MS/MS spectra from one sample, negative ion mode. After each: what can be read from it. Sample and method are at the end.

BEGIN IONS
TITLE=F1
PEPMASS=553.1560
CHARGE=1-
59.0138 17 C2H3O2-
61.9883 10
91.0553 4 C7H7-
117.0711 50 C9H9-
161.0608 100 C10H9O2-
162.0646 3
205.0505 46 C11H9O4-
206.0536 2
END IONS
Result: Composition C25H29O14-; not identified further. Likely class: Carboxylic acids and derivatives. Energy setting: 27.5.

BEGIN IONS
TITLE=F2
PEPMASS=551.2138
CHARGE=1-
59.0138 3
61.9883 6
71.0138 5 C3H3O2-
73.0294 2
85.0296 3
101.0245 3
113.0245 3
121.0294 2
227.0714 24 C14H11O3-
228.0776 3
243.1025 100 C15H15O3-
244.1058 6
405.1547 4
551.2133 34 C27H35O12- precursor
END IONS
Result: C27H35O12-; most likely C27H36O12 as [M-H]-. No structure assigned. Likely class: Stilbenes. Energy setting: 27.5.

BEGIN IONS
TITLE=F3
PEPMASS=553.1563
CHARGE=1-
59.0138 20 C2H3O2-
61.9882 3
91.0554 5 C7H7-
117.0711 47 C9H9-
161.0608 100 C10H9O2-
162.0641 3
205.0505 43 C11H9O4-
553.1561 3 C25H29O14- precursor
END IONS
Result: C25H29O14-; most likely C25H30O14 as [M-H]-. No structure assigned. Likely class: Carboxylic acids and derivatives. Energy setting: 27.5.
Chance of each structure for C25H30O14 [M-H]-: CC(=O)OCC1OC(OC(CC(=O)O)(Cc2ccccc2)C(=O)O)C(OC(C)=O)C(OC(C)=O)C1OC(C)=O (in silico) (0.15); other (0.85)

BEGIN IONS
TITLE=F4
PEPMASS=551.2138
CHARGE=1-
59.0137 5 C2H3O2-
61.9883 7
71.0139 6 C3H3O2-
85.0295 3
101.0244 4
113.0243 4
161.0457 2
227.0715 23 C14H11O3-
228.0775 3
243.1025 100 C15H15O3-
244.1058 6
387.1443 2
405.1548 5
551.2131 34 C27H35O12- precursor
END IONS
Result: C27H35O12-; most likely C27H36O12 as [M-H]-. No structure assigned. Likely class: Stilbenes. Energy setting: 27.5.

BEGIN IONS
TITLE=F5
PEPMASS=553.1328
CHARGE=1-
59.0138 14 C2H3O2-
61.9882 7
71.0138 10 C3H3O2-
89.0245 9 C3H5O3-
101.0245 6 C4H5O3-
132.0219 7
134.0374 37 C8H6O2-•
160.0166 45
175.0400 60 C10H7O3-
191.0716 6 C11H11O3-
193.0504 49 C10H9O4-
235.0611 16 C12H11O5-
517.1561 100 C22H29O14- loss of HCl
518.1624 9
END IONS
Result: C22H30ClO14-; most likely C22H30O14 as [M+Cl]-. No structure assigned. Likely class: Cinnamic acids and derivatives. Energy setting: 27.5.
Chance of each structure for C22H30O14 [M+Cl]-: Arillatose B, COc1cc(C=CC(=O)OCC2OC(OC3(CO)OC(CO)C(O)C3O)C(O)C(O)C2O)ccc1O (0.30); COc1cc(C=CC(=O)OCC2OC(CO)(OC3OC(CO)C(O)C(O)C3O)C(O)C2O)ccc1O (0.09); other (0.61)

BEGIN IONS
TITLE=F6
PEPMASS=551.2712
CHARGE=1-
59.0138 94 C2H3O2-
61.9883 49
71.0138 67 C3H3O2-
72.9931 6 C2HO3-
85.0295 10 C4H5O2-
87.0087 5 C3H3O3-
89.0245 100 C3H5O3-
101.0245 32 C4H5O3-
113.0245 28 C5H5O3-
119.0350 37 C4H7O4-
143.0349 7 C6H7O4-
161.0454 9 C6H9O5-
179.0561 22 C6H11O6-
551.2717 7 C25H43O13- precursor
END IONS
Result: Composition C25H43O13-; not identified further. Energy setting: 27.5.

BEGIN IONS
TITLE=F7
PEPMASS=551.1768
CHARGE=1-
61.9883 8
71.0138 5 C3H3O2-
122.0374 6
132.0217 16
134.0374 20 C8H6O2-•
150.0323 57 C8H6O3-•
160.0166 73
165.0557 89 C9H9O3-
175.0399 76 C10H7O3-
193.0506 21 C10H9O4-
337.0928 100 C16H17O8-
338.0954 7
359.1506 9 C20H23O6-
551.1762 30 C26H31O13- precursor
END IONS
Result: C26H31O13-; most likely C26H32O13 as [M-H]-. No structure assigned. Likely class: Organooxygen compounds. Energy setting: 27.5.

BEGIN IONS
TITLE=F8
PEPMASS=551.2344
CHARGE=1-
59.0138 10 C2H3O2-
60.9930 16 CHO3-
61.9883 9
69.0346 8 C4H5O-
71.0138 11 C3H3O2-
88.9881 100 C2HO4-
89.0244 32 C3H5O3-
101.0244 9 C4H5O3-
107.0141 8
135.0090 8
151.0034 8
152.0115 19 C7H4O4-•
243.0662 21 C14H11O4-
491.2507 7
END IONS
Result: Tentative composition C24H39O14-. Energy setting: 27.5.

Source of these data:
Source given for the study: Arundina graminifolia
Instrument: Q Exactive
Dataset: Reference metabolome of Arundina graminifolia, several tissues, redundant spectra removed
